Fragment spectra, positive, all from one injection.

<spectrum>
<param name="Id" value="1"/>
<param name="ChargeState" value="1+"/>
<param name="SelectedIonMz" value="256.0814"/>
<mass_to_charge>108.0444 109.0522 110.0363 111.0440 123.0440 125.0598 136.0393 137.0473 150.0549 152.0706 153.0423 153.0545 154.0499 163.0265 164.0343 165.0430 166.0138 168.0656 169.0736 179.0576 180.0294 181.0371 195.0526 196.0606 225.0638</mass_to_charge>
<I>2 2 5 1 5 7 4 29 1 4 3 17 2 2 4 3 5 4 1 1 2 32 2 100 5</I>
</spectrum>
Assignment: C11H14NO6+; most likely C11H13NO6 as [M+H]+. No structure assigned. Estimated probability 0.98. RT 143 s.
Peak formulas, by exact mass: 123.0440 C7H7O2+ (loss of C4H7NO4); 125.0598 C7H9O2+ (loss of C4H5NO4); 137.0473 C7H7NO2+•; 153.0545 C8H9O3+ (loss of C3H5NO3); 164.0343 C8H6NO3+ (loss of C3H8O3); 166.0138 C7H4NO4+ (loss of C4H10O2); 181.0371 C8H7NO4+•; 196.0606 C9H10NO4+ (loss of C2H4O2)

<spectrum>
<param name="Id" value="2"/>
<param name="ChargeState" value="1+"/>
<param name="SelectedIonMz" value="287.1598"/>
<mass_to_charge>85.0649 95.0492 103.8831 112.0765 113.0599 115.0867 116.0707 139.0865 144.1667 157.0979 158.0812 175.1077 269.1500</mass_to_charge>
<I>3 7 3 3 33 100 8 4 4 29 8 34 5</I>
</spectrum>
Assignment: C13H23N2O5+; most likely C13H22N2O5 as [M+H]+. No structure assigned. Class: Carboxylic acids and derivatives. Estimated probability 0.99. RT 92 s.
Candidates for C13H22N2O5 [M+H]+, with the chance of each: CC(=O)NC(CCCNC(=O)C=C(C)CCO)C(=O)O (in silico), p=16%; CC(=O)CCCC(=O)NCCCC(NC(C)=O)C(=O)O (in silico), p=3%; not listed, p=81%
Peak formulas, by exact mass: 95.0492 C6H7O+ (loss of C7H16N2O4); 113.0599 C6H9O2+ (loss of C7H14N2O3); 115.0867 C5H11N2O+ (loss of C8H12O4); 116.0707 C5H10NO2+ (loss of C8H13NO3); 139.0865 C7H11N2O+ (loss of C6H12O4); 157.0979 C7H13N2O2+ (loss of C6H10O3); 158.0812 C7H12NO3+ (loss of C6H11NO2); 175.1077 C7H15N2O3+ (loss of C6H8O2); 269.1500 C13H21N2O4+ (loss of H2O)

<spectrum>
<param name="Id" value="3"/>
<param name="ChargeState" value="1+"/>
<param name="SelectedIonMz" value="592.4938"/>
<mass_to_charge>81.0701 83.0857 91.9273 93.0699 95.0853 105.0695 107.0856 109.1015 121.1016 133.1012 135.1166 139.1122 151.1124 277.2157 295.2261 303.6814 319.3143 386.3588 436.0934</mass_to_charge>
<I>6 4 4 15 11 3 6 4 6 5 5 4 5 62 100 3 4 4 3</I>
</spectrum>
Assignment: C36H66NO5+; most likely C36H62O5 as [M+NH4]+. No structure assigned. Estimated probability 0.82. RT 384 s.
Peak formulas, by exact mass: 81.0701 C6H9+; 93.0699 C7H9+; 95.0853 C7H11+; 107.0856 C8H11+; 109.1015 C8H13+; 121.1016 C9H13+; 133.1012 C10H13+; 135.1166 C10H15+; 139.1122 C9H15O+; 151.1124 C10H15O+; 277.2157 C18H29O2+; 295.2261 C18H31O3+

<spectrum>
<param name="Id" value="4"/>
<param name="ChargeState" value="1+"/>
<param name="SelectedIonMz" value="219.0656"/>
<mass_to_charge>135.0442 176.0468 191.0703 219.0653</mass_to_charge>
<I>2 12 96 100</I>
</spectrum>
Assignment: C12H11O4+; most likely C12H10O4 as [M+H]+. No structure assigned. Estimated probability 0.97. RT 197 s.
Candidates for C12H10O4 [M+H]+, with the chance of each: 4-hydroxy-7-methoxy-3-methylnaphthalene-1,2-dione, COc1ccc2c(c1)C(=O)C(=O)C(C)=C2O, p=9%; 5-hydroxy-2-methoxy-7-methylnaphthalene-1,4-dione, COC1=CC(=O)c2c(O)cc(C)cc2C1=O, p=5%; 8-Hydroxy-2-methoxy-6-methyl-1,4-naphthoquinone, COC1=CC(=O)c2cc(C)cc(O)c2C1=O, p=4%; not listed, p=82%
Peak formulas, by exact mass: 176.0468 C10H8O3+•; 191.0703 C11H11O3+ (loss of CO); 219.0653 C12H11O4+ precursor

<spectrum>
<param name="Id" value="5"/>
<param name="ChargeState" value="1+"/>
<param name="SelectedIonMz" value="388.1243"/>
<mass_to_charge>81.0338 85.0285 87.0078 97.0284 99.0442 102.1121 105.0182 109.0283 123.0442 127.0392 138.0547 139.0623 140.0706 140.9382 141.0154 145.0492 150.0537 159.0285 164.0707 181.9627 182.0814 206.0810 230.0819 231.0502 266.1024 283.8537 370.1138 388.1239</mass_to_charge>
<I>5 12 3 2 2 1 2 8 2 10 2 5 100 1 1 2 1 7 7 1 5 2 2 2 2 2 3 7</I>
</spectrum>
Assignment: Composition C16H22NO10+; not identified further. Estimated probability 0.99. RT 60 s.
Peak formulas, by exact mass: 81.0338 C5H5O+; 85.0285 C4H5O2+; 109.0283 C6H5O2+; 127.0392 C6H7O3+; 140.0706 C7H10NO2+; 159.0285 C6H7O5+; 164.0707 C9H10NO2+; 182.0814 C9H12NO3+; 388.1239 C16H22NO10+ precursor

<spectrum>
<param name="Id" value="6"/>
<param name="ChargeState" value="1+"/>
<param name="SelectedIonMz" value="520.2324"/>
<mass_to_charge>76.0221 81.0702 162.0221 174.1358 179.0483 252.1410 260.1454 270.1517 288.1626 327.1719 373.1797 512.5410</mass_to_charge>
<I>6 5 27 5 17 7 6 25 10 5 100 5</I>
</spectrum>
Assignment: C22H38N3O9S+; most likely C22H37N3O9S as [M+H]+. No structure assigned. Class: Carboxylic acids and derivatives. Estimated probability 0.91. RT 168 s.
Peak formulas, by exact mass: 76.0221 C2H6NS+; 81.0702 C6H9+; 162.0221 C5H8NO3S+; 252.1410 C14H22NOS+; 270.1517 C14H24NO2S+; 288.1626 C14H26NO3S+; 327.1719 C19H23N2O3+ (loss of C3H15NO6S); 373.1797 C17H29N2O5S+ (loss of C5H9NO4)

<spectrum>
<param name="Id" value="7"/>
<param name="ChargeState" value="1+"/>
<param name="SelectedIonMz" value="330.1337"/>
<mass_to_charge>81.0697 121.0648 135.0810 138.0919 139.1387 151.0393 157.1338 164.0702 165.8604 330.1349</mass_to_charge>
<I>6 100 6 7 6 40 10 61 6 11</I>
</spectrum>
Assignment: C18H20NO5+; most likely C18H19NO5 as [M+H]+. No structure assigned. Estimated probability 0.87. RT 166 s.
Peak formulas, by exact mass: 81.0697 C6H9+; 121.0648 C8H9O+; 135.0810 C9H11O+ (loss of C9H9NO4); 138.0919 C8H12NO+ (loss of C10H8O4); 151.0393 C8H7O3+ (loss of C10H13NO2); 164.0702 C9H10NO2+ (loss of C9H10O3); 330.1349 C18H20NO5+ precursor

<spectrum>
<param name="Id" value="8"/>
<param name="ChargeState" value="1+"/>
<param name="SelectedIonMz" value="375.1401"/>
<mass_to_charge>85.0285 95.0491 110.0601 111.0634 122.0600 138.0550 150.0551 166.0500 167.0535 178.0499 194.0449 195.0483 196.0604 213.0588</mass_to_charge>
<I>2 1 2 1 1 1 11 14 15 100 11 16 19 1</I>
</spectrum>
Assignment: Formula C15H19NO9, ion [M+NH4]+. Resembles HMBOA + O-Hex (COc1ccc2c(c1)OC(OC1OC(CO)C(O)C(O)C1O)C(=O)N2) but not peak for peak; possibly an isomer. Class: Organic oxygen compounds / Organooxygen compounds. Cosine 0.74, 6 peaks. RT 122 s.
Peak formulas, by exact mass: 85.0285 C4H5O2+; 95.0491 C6H7O+; 122.0600 C7H8NO+; 150.0551 C8H8NO2+; 178.0499 C9H8NO3+ (loss of C6H15NO6); 196.0604 C9H10NO4+ (loss of C6H13NO5)

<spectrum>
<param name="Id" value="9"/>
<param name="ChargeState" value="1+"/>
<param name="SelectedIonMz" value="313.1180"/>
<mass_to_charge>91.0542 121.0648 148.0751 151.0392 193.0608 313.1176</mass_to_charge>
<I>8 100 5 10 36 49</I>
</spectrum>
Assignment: C17H17N2O4+; most likely C17H16N2O4 as [M+H]+. No structure assigned. Estimated probability 0.92. RT 156 s.
Candidates for C17H16N2O4 [M+H]+, with the chance of each: COc1cccc(CNC(=O)Cn2c(=O)oc3ccccc32)c1, p=28%; not listed, p=72%
Peak formulas, by exact mass: 91.0542 C7H7+; 121.0648 C8H9O+ (loss of C9H8N2O3); 148.0751 C9H10NO+ (loss of C8H7NO3); 151.0392 C8H7O3+ (loss of C9H10N2O); 193.0608 C9H9N2O3+ (loss of C8H8O); 313.1176 C17H17N2O4+ precursor

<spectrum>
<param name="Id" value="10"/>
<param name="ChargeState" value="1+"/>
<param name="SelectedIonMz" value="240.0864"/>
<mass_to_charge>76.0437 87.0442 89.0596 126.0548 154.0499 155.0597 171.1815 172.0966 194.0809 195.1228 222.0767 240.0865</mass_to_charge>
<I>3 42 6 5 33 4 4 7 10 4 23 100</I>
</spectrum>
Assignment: C11H14NO5+; most likely C11H13NO5 as [M+H]+. No structure assigned. Estimated probability 0.83. RT 91 s.
Peak formulas, by exact mass: 87.0442 C4H7O2+ (loss of C7H7NO3); 89.0596 C4H9O2+ (loss of C7H5NO3); 126.0548 C6H8NO2+ (loss of C5H6O3); 154.0499 C7H8NO3+ (loss of C4H6O2); 194.0809 C10H12NO3+ (loss of CH2O2); 222.0767 C11H12NO4+ (loss of H2O); 240.0865 C11H14NO5+ precursor

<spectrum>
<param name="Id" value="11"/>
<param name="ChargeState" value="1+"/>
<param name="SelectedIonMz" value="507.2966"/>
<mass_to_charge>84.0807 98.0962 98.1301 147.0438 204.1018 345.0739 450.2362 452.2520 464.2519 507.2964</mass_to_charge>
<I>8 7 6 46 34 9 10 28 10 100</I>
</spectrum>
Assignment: C29H39N4O4+; most likely C29H38N4O4 as [M+H]+. No structure assigned. Estimated probability 0.97. RT 154 s.
Candidates for C29H38N4O4 [M+H]+, with the chance of each: O=C1CC(c2ccc(O)cc2)N2CCCN(CCCCN(C(=O)C=Cc3ccc(O)cc3)CCCN1)C2 (in silico), p=19%; not listed, p=81%
Peak formulas, by exact mass: 84.0807 C5H10N+; 98.0962 C6H12N+; 147.0438 C9H7O2+; 204.1018 C12H14NO2+; 507.2964 C29H39N4O4+ precursor

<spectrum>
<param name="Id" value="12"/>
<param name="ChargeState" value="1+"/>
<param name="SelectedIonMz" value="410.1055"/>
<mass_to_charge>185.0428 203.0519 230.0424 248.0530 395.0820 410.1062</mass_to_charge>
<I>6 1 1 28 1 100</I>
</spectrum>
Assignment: Composition C16H21NNaO10+; not identified further. May be an in-source fragment. Estimated probability 0.98. RT 122 s.
Peak formulas, by exact mass: 185.0428 C6H10NaO5+; 203.0519 C6H12NaO6+; 248.0530 C10H11NNaO5+ (loss of C6H10O5); 410.1062 C16H21NNaO10+ precursor

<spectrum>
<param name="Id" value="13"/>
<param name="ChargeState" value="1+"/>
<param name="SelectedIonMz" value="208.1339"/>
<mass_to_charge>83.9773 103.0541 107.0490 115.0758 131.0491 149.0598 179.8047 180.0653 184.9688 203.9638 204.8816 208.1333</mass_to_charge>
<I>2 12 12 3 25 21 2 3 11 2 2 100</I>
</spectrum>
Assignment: Composition C12H18NO2+; not identified further. Estimated probability 1.00. RT 38 s.
Peak formulas, by exact mass: 103.0541 C8H7+ (loss of C4H11NO2); 107.0490 C7H7O+ (loss of C5H11NO); 115.0758 C6H11O2+ (loss of C6H7N); 131.0491 C9H7O+ (loss of C3H11NO); 149.0598 C9H9O2+ (loss of C3H9N); 208.1333 C12H18NO2+ precursor

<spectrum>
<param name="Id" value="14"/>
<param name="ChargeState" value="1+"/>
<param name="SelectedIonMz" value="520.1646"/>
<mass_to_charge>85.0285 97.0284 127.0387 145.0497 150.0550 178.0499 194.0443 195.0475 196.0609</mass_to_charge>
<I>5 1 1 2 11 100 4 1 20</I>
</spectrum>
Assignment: Composition C21H30NO14+; not identified further. Estimated probability 1.00. RT 114 s.
Peak formulas, by exact mass: 85.0285 C4H5O2+; 150.0550 C8H8NO2+; 178.0499 C9H8NO3+; 194.0443 C9H8NO4+; 196.0609 C9H10NO4+

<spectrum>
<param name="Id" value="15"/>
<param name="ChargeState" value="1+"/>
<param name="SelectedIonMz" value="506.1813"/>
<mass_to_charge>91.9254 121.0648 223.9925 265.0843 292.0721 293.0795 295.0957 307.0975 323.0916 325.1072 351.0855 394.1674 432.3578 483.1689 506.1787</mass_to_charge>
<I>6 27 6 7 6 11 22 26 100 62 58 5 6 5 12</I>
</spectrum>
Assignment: Composition C28H28NO8+; not identified further. Estimated probability 0.99. RT 220 s.
Peak formulas, by exact mass: 121.0648 C8H9O+; 293.0795 C18H13O4+; 295.0957 C18H15O4+; 307.0975 C19H15O4+ (loss of C9H13NO4); 323.0916 C19H15O5+ (loss of C9H13NO3); 325.1072 C19H17O5+ (loss of C9H11NO3); 351.0855 C20H15O6+ (loss of C8H13NO2); 506.1787 C28H28NO8+ precursor

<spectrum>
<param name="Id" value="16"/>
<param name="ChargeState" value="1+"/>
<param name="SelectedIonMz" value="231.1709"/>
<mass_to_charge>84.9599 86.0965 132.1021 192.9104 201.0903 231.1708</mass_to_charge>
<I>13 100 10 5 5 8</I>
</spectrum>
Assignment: C11H23N2O3+; most likely C11H22N2O3 as [M+H]+. No structure assigned. Class: Carboxylic acids and derivatives. Estimated probability 0.98. RT 58 s.
Peak formulas, by exact mass: 86.0965 C5H12N+ (loss of C6H11NO3); 132.1021 C6H14NO2+ (loss of C5H9NO); 231.1708 C11H23N2O3+ precursor

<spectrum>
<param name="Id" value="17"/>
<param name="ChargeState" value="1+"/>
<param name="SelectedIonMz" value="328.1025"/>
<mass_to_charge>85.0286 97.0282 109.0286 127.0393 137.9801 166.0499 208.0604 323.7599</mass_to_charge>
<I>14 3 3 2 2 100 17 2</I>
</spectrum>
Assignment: C14H18NO8+; most likely C14H17NO8 as [M+H]+. No structure assigned. Estimated probability 0.99. RT 92 s.
Candidates for C14H17NO8 [M+H]+, with the chance of each: COc1ccc2c(c1)oc(=O)n2C1OC(CO)C(O)C(O)C1O, p=28%; COc1ccc(N2C(=O)OC3C(O)C(O)C(CO)OC32)c(O)c1, p=17%; not listed, p=55%
Peak formulas, by exact mass: 85.0286 C4H5O2+; 166.0499 C8H8NO3+ (loss of C6H10O5); 208.0604 C10H10NO4+ (loss of C4H8O4)

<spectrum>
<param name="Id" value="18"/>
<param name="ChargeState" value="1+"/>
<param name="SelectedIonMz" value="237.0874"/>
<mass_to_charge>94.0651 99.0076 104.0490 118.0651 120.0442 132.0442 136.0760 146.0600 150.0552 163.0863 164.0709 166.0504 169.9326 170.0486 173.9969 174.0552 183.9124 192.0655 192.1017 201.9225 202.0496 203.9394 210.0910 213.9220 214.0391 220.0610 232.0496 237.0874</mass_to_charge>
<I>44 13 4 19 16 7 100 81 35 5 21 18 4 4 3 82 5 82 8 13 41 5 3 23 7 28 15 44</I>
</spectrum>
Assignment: C11H12N2O4, seen as [M+H]+. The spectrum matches Formylkynurenine, OC(=O)C(N)CC(=O)c1ccccc1NC=O (MSI level 2). Class: Organic oxygen compounds > Organooxygen compounds. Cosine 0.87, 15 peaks. RT 34 s.
Peak formulas, by exact mass: 94.0651 C6H8N+ (loss of C5H5NO4); 99.0076 C4H3O3+ (loss of C7H10N2O); 104.0490 C7H6N+ (loss of C4H7NO4); 118.0651 C8H8N+ (loss of C3H5NO4); 120.0442 C7H6NO+ (piece *c1ccccc1NC=O); 132.0442 C8H6NO+ (loss of C3H7NO3); 136.0760 C8H10NO+ (loss of C3H3NO3); 146.0600 C9H8NO+ (loss of C2H5NO3); 150.0552 C8H8NO2+ (piece *C(=O)c1ccccc1NC=O); 163.0863 C9H11N2O+ (loss of C2H2O3); 164.0709 C9H10NO2+ (piece *CC(=O)c1ccccc1NC=O); 174.0552 C10H8NO2+ (loss of CH5NO2); 192.0655 C10H10NO3+ (loss of CH3NO); 202.0496 C11H8NO3+ (loss of H2O + NH3); 220.0610 C11H10NO4+ (loss of NH3); 237.0874 C11H13N2O4+ precursor

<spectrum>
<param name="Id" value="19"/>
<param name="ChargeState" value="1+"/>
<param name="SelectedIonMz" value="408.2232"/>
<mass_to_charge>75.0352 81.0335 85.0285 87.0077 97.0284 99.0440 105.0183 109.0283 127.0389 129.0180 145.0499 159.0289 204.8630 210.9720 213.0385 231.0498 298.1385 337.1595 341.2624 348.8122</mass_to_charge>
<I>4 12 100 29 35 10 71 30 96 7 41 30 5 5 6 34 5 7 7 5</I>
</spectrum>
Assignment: C18H34NO9+; most likely C18H30O9 as [M+NH4]+. No structure assigned. Estimated probability 0.98. RT 231 s.
Peak formulas, by exact mass: 81.0335 C5H5O+; 85.0285 C4H5O2+; 87.0077 C3H3O3+; 97.0284 C5H5O2+; 99.0440 C5H7O2+; 105.0183 C3H5O4+; 109.0283 C6H5O2+; 127.0389 C6H7O3+; 129.0180 C5H5O4+; 145.0499 C6H9O4+; 159.0289 C6H7O5+; 213.0385 C9H9O6+ (loss of C9H25NO3)

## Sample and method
Organism: Zea mays, Bacillus subtilis
Acquired on: Q-Exactive
Preparation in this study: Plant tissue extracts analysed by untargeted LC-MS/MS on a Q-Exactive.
Sample metadata: time: time point T3; material: root
Data set: Corn Time Laps II
Accession: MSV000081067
